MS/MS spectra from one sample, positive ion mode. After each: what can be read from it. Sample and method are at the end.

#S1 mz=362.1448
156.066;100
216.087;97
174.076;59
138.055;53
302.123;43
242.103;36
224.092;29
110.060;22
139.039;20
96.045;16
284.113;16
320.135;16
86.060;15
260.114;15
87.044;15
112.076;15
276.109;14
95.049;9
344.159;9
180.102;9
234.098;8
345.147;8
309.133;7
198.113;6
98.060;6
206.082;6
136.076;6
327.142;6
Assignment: Ion formula C15H24NO9+; adduct and structure open. RT 163 s.

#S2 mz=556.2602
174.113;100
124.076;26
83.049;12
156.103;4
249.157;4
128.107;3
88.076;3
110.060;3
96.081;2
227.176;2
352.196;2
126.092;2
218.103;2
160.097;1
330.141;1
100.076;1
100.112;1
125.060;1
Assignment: Formula only (level 4): ion C23H42NO14+; adduct uncertain. RT 169 s.

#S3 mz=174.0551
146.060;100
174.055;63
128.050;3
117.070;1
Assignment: Likely formula C10H7NO2 ([M+H]+, ion C10H8NO2+). RT 169 s.
Candidates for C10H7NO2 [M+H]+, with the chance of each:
  2-quinolinecarboxylic acid, O=C(O)c1ccc2ccccc2n1 0.26
  N-Phenylmaleimide, O=C1C=CC(=O)N1c1ccccc1 0.08
  none of these 0.66

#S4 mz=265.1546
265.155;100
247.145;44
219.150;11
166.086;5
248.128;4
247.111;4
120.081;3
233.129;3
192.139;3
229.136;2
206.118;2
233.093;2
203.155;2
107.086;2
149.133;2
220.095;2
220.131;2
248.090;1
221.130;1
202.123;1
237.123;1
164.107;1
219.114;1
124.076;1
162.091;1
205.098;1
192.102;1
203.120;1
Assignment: Ion formula C14H21N2O3+; adduct and structure open. RT 173 s.

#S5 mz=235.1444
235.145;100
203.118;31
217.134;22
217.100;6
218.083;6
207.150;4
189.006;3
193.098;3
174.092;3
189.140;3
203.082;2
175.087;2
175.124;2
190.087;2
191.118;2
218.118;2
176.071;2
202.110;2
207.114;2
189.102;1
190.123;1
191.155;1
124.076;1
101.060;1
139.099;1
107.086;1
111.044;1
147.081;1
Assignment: Ion formula C13H19N2O2+; adduct and structure open. Another ion of the same compound would help confirm this. RT 175 s.

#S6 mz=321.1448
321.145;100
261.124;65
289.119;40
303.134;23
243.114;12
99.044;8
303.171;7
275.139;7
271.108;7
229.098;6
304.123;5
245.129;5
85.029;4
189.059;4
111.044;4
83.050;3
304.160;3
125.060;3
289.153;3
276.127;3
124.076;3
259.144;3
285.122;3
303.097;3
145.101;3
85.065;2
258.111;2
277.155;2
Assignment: Ion formula C16H21N2O5+; adduct and structure open. RT 176 s.

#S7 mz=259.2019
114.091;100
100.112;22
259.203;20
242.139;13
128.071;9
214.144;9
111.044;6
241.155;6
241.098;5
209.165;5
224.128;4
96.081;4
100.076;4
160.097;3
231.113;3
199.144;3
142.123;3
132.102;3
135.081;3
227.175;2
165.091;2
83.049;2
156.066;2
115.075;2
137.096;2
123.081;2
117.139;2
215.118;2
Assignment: Likely formula C13H26N2O3 ([M+H]+, ion C13H27N2O3+). Class: Fatty Acyls. RT 176 s.

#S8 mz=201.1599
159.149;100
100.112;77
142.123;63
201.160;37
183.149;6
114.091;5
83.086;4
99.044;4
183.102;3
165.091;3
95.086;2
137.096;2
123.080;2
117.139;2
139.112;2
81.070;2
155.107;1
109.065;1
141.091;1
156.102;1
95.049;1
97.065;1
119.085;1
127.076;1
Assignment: Neutral formula C10H20N2O2 ([M+H]+); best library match N,n'-diacetyl-1,6-diaminohexane, SMILES CC(=O)NCCCCCCNC(C)=O. Compound class: Organic acids and derivatives > Carboxylic acids and derivatives. RT 177 s.

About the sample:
Source given for the study: Ocean Environmental Samples
Acquired on: Q Exactive
Method: Q Exactive
Data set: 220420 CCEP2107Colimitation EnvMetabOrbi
Tags: Ocean
